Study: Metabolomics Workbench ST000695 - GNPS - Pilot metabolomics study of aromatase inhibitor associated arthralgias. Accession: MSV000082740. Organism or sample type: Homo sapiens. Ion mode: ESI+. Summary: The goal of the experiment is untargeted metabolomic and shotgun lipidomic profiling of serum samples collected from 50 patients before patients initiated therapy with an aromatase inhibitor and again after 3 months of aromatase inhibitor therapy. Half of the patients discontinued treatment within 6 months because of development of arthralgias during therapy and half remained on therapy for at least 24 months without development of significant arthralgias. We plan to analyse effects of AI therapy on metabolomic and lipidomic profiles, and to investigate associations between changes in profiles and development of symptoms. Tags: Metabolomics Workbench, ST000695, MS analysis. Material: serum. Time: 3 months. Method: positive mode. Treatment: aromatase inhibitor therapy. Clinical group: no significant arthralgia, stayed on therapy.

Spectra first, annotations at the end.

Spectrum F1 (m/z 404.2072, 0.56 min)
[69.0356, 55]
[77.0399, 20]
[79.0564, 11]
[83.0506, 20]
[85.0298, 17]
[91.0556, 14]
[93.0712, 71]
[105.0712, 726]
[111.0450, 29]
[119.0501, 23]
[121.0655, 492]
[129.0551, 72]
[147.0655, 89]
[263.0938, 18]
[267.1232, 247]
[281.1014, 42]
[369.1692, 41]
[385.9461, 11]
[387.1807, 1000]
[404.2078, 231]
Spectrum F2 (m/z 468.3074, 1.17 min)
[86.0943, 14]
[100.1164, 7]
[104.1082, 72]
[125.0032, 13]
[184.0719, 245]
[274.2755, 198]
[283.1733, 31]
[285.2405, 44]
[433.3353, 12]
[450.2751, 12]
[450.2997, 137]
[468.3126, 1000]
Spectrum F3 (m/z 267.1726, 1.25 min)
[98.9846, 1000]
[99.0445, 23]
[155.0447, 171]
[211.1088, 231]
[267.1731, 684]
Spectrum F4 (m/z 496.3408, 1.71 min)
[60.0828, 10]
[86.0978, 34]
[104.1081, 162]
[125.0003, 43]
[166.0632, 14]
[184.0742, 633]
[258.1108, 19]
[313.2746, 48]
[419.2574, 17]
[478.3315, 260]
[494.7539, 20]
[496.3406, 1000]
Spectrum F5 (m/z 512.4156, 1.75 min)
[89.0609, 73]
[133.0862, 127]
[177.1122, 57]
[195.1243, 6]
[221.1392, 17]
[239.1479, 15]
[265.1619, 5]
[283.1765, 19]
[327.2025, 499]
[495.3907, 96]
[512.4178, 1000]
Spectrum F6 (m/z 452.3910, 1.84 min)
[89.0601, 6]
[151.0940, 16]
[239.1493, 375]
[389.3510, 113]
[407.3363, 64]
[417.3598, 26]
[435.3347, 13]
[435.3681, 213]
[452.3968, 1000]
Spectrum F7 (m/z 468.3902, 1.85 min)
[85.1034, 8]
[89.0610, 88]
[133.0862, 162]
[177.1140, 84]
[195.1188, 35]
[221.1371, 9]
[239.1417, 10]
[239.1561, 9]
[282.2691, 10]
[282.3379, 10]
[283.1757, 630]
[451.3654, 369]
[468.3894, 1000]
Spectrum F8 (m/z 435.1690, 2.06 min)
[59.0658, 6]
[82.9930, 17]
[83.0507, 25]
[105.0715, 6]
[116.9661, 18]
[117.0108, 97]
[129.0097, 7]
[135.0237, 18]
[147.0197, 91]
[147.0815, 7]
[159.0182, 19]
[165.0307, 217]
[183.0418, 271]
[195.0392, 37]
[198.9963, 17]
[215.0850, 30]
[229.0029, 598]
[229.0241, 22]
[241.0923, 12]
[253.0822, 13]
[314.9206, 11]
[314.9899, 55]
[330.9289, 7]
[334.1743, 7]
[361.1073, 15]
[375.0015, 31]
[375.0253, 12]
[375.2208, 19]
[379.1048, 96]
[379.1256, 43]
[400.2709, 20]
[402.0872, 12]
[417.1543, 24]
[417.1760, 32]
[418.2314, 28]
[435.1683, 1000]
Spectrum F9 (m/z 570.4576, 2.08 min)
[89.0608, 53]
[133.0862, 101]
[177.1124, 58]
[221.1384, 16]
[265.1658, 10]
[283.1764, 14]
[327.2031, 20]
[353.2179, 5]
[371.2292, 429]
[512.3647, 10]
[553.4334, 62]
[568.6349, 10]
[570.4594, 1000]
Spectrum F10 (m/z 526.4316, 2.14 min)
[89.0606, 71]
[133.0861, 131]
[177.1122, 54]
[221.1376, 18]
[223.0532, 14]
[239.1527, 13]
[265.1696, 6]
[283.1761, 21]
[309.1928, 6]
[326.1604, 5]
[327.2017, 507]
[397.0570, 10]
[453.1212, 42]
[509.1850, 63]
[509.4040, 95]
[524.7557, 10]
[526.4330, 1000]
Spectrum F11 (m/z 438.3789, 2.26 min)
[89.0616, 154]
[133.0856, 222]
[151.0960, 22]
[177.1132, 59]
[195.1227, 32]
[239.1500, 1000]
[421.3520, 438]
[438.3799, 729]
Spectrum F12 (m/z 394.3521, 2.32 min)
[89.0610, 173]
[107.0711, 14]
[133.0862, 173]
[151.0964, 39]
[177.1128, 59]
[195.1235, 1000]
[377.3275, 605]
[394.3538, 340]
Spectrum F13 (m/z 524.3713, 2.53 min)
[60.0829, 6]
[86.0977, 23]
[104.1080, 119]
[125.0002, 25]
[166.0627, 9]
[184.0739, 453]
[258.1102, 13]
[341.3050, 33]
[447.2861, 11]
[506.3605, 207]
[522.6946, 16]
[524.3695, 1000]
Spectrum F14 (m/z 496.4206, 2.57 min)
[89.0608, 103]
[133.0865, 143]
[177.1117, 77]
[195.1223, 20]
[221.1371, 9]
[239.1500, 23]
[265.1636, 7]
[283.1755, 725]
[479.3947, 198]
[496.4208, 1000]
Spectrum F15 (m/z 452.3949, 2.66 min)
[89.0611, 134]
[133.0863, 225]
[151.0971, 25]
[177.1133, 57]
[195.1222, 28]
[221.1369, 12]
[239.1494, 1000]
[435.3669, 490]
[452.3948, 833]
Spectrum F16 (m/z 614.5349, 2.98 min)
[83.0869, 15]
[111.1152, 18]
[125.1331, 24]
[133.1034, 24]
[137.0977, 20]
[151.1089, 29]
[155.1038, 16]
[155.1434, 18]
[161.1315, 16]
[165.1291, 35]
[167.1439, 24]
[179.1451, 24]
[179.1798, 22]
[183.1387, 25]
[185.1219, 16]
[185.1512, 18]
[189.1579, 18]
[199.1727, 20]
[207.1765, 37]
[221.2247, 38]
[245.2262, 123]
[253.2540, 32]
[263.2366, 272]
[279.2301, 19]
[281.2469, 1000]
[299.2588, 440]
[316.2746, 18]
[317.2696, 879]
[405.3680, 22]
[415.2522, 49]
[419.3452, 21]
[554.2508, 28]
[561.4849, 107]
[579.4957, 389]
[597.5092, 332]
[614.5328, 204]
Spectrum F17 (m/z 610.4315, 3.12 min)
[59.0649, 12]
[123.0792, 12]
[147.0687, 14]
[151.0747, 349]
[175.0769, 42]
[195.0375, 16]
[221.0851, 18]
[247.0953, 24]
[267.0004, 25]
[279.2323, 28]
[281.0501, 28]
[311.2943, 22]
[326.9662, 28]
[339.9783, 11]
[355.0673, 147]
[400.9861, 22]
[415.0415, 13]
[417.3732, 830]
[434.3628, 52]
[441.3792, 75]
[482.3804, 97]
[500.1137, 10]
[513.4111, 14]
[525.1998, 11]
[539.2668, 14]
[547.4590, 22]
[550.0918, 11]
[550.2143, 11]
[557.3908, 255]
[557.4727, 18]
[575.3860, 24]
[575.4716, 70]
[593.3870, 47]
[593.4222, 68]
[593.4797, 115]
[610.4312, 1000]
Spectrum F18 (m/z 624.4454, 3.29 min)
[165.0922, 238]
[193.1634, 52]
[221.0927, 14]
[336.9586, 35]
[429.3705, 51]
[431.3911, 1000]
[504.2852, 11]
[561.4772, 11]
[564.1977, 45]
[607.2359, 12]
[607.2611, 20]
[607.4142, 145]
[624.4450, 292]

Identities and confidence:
F1 (404.2072): Likely formula C22H26O6 ([M+NH4]+, ion C22H30NO6+).
Candidates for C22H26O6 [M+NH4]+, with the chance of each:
Cc1ccc(C2OC3COC(c4ccc(C)cc4)OC3C(C(O)CO)O2)cc1, p=0.47
Cc1cccc(C2OC3COC(c4cccc(C)c4)OC3C(C(O)CO)O2)c1, p=0.06
Cc1ccccc1C1OC2COC(c3ccccc3C)OC2C(C(O)CO)O1, p=0.05
Cc1ccc(C2OCC(C3OC(c4ccc(C)cc4)OC3C(O)CO)O2)cc1, p=0.04
other, p=0.38
Peak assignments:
m/z 93.0712 C7H9+
m/z 105.0712 C8H9+
m/z 121.0655 C8H9O+
m/z 129.0551 C6H9O3+
m/z 147.0655 C6H11O4+
m/z 267.1232 C14H19O5+
m/z 281.1014 C14H17O6+
m/z 369.1692 C22H25O5+
m/z 387.1807 C22H27O6+
m/z 404.2078 C22H30NO6+ precursor
F2 (468.3074): LPC 14:0, C22H46NO7P, [M+H]+; lysophosphatidylcholine by its class-specific fragments.
Peak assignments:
m/z 104.1082 C5H14NO+
m/z 274.2755 C16H36NO2+
m/z 450.2997 C22H45NO6P+
m/z 468.3126 C22H47NO7P+ precursor
F3 (267.1726): C12H27O4P, seen as [M+H]+; assigned to Tributyl phosphate, CCCCOP(=O)(OCCCC)OCCCC.
Candidates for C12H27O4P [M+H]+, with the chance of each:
Tributyl phosphate, CCCCOP(=O)(OCCCC)OCCCC, p=0.92
other, p=0.08
Peak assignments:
m/z 98.9846 H4O4P+
m/z 211.1088 C8H20O4P+ (*OP(=O)(OCCCC)OCCCC)
m/z 267.1731 C12H28O4P+ precursor
F4 (496.3408): Lipid: LPC 16:0 (C24H50NO7P, [M+H]+).
Peak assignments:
m/z 86.0978 C5H12N+
m/z 104.1081 C5H14NO+
m/z 125.0003 C2H6O4P+
m/z 184.0742 C5H15NO4P+
m/z 313.2746 C19H37O3+
m/z 478.3315 C24H49NO6P+
m/z 496.3406 C24H51NO7P+ precursor
F5 (512.4156): Likely formula C26H54O8 ([M+NH4]+, ion C26H58NO8+). Likely class: Organooxygen compounds.
Candidates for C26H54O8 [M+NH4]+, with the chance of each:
Dodecylheptaglycol, CCCCCCCCCCCCOCCOCCOCCOCCOCCOCCOCCO, p=0.18
CCCCCCCCCCC(C)OCCOCCOCCOCCOCCOCCOCCO (in silico), p=0.07
CCCCCCCC(CCCC)OCCOCCOCCOCCOCCOCCOCCO, p=0.06
other, p=0.69
Peak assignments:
m/z 89.0609 C4H9O2+
m/z 133.0862 C6H13O3+
m/z 177.1122 C8H17O4+
m/z 327.2025 C14H31O8+
m/z 495.3907 C26H55O8+
m/z 512.4178 C26H58NO8+ precursor
F6 (452.3910): The ion is C24H54NO6+. Likely class: Organooxygen compounds.
Peak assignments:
m/z 239.1493 C10H23O6+
m/z 407.3363 C22H47O6+
m/z 417.3598 C24H49O5+
m/z 435.3681 C24H51O6+
m/z 452.3968 C24H54NO6+ precursor
F7 (468.3902): Likely formula C24H50O7 ([M+NH4]+, ion C24H54NO7+). Likely class: Organooxygen compounds.
Candidates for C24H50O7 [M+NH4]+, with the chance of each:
Hexaethylene glycol monododecyl ether, CCCCCCCCCCCCOCCOCCOCCOCCOCCOCCO, p=0.45
CCCCCCCCCCC(C)OCCOCCOCCOCCOCCOCCO (in silico), p=0.04
CCCCCCCC(CCCC)OCCOCCOCCOCCOCCOCCO, p=0.03
other, p=0.48
Peak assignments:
m/z 283.1757 C12H27O7+
m/z 451.3654 C24H51O7+
m/z 468.3894 C24H54NO7+ precursor
F8 (435.1690): Likely formula C19H32O7P2 ([M+H]+, ion C19H33O7P2+). Likely class: Benzene and substituted derivatives.
Candidates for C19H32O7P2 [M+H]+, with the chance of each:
CC(C)(C)c1ccc(OP2OCC(CO)(COP(O)O)CO2)c(C(C)(C)C)c1 (in silico), p=0.20
other, p=0.80
Peak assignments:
m/z 147.0197 C5H8O3P+
m/z 165.0307 C5H10O4P+
m/z 229.0029 C5H11O6P2+
m/z 379.1048 C15H25O7P2+
m/z 435.1683 C19H33O7P2+ precursor
F9 (570.4576): Likely formula C29H60O9 ([M+NH4]+, ion C29H64NO9+). Likely class: Organooxygen compounds.
Candidates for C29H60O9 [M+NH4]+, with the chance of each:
CCCCCCCCCCCC(C)OCCOCCOCCOCCOCCOCCOCCOCCO, p=0.23
CCCCCCCCCCCCCOCCOCCOCCOCCOCCOCCOCCOCCO, p=0.06
CCCCCCC(CCCCCC)OCCOCCOCCOCCOCCOCCOCCOCCO (in silico), p=0.03
other, p=0.68
Peak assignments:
m/z 89.0608 C4H9O2+
m/z 133.0862 C6H13O3+
m/z 177.1124 C8H17O4+
m/z 327.2031 C14H31O8+
m/z 371.2292 C16H35O9+
m/z 553.4334 C29H61O9+
m/z 570.4594 C29H64NO9+ precursor
F10 (526.4316): Likely formula C27H56O8 ([M+NH4]+, ion C27H60NO8+). Likely class: Organooxygen compounds.
Peak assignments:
m/z 283.1761 C12H27O7+
m/z 327.2017 C14H31O8+
m/z 509.4040 C27H57O8+
m/z 526.4330 C27H60NO8+ precursor
F11 (438.3789): Likely formula C23H48O6 ([M+NH4]+, ion C23H52NO6+). Likely class: Organooxygen compounds.
Candidates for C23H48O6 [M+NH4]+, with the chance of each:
2-[2-[2-[2-(2-tridecoxyethoxy)ethoxy]ethoxy]ethoxy]ethanol, CCCCCCCCCCCCCOCCOCCOCCOCCOCCO, p=0.20
CCCCCCCCCCCC(C)OCCOCCOCCOCCOCCO (in silico), p=0.08
CC(C)CC(C)CCCC(C)CCOCCOCCOCCOCCOCCO, p=0.03
other, p=0.69
Peak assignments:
m/z 239.1500 C10H23O6+
m/z 421.3520 C23H49O6+
m/z 438.3799 C23H52NO6+ precursor
F12 (394.3521): Likely formula C21H44O5 ([M+NH4]+, ion C21H48NO5+). Likely class: Organooxygen compounds.
Candidates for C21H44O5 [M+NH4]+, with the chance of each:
2-[2-[2-(2-tridecoxyethoxy)ethoxy]ethoxy]ethanol, CCCCCCCCCCCCCOCCOCCOCCOCCO, p=0.26
2-[2-[2-[2-(11-methyldodecoxy)ethoxy]ethoxy]ethoxy]ethanol, CC(C)CCCCCCCCCCOCCOCCOCCOCCO, p=0.03
other, p=0.71
Peak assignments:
m/z 195.1235 C8H19O5+
m/z 377.3275 C21H45O5+
m/z 394.3538 C21H48NO5+ precursor
F13 (524.3713): [M+H]+ of LPC 18:0, C26H54NO7P (rule-based lipid annotation).
Peak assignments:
m/z 86.0977 C5H12N+
m/z 104.1080 C5H14NO+
m/z 125.0002 C2H6O4P+
m/z 184.0739 C5H15NO4P+
m/z 341.3050 C21H41O3+
m/z 506.3605 C26H53NO6P+
m/z 524.3695 C26H55NO7P+ precursor
F14 (496.4206): Likely formula C26H54O7 ([M+NH4]+, ion C26H58NO7+). Likely class: Organooxygen compounds.
Candidates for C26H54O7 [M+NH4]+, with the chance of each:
3,6,9,12,15,18-Hexaoxadotriacontan-1-ol, CCCCCCCCCCCCCCOCCOCCOCCOCCOCCOCCO, p=0.30
CCCCCCCCCCCCC(C)OCCOCCOCCOCCOCCOCCO (in silico), p=0.07
other, p=0.63
Peak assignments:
m/z 283.1755 C12H27O7+
m/z 479.3947 C26H55O7+
m/z 496.4208 C26H58NO7+ precursor
F15 (452.3949): Likely formula C24H50O6 ([M+NH4]+, ion C24H54NO6+). Likely class: Organooxygen compounds.
Candidates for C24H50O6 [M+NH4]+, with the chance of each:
CCCCCCCCCCCCCCOCCOCCOCCOCCOCCO, p=0.43
CCCCCCCCCCCCC(C)OCCOCCOCCOCCOCCO (in silico), p=0.05
other, p=0.52
Peak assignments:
m/z 239.1494 C10H23O6+
m/z 435.3669 C24H51O6+
m/z 452.3948 C24H54NO6+ precursor
F16 (614.5349): Likely formula C36H68O6 ([M+NH4]+, ion C36H72NO6+).
Peak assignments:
m/z 245.2262 C18H29+
m/z 263.2366 C18H31O+
m/z 281.2469 C18H33O2+
m/z 299.2588 C18H35O3+
m/z 317.2696 C18H37O4+
m/z 561.4849 C36H65O4+
m/z 579.4957 C36H67O5+
m/z 597.5092 C36H69O6+
m/z 614.5328 C36H72NO6+ precursor
F17 (610.4315): The ion is C34H60NO8+. Likely class: Prenol lipids.
Peak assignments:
m/z 151.0747 C9H11O2+
m/z 175.0769 C11H11O2+
m/z 417.3732 C28H49O2+
m/z 434.3628 C27H48NO3+
m/z 557.3908 C30H55NO8+•
m/z 610.4312 C34H60NO8+ precursor
F18 (624.4454): Likely formula C35H58O8 ([M+NH4]+, ion C35H62NO8+). Likely class: Prenol lipids.
Candidates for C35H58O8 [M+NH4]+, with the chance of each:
Cc1c(C)c2c(c(C)c1OC1OC(C(=O)O)C(O)C(O)C1O)CCC(C)(CCCC(C)CCCC(C)CCCC(C)C)O2 (in silico), p=0.23
other, p=0.77
Peak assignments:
m/z 165.0922 C10H13O2+
m/z 429.3705 C29H49O2+
m/z 431.3911 C29H51O2+
m/z 624.4450 C35H62NO8+ precursor
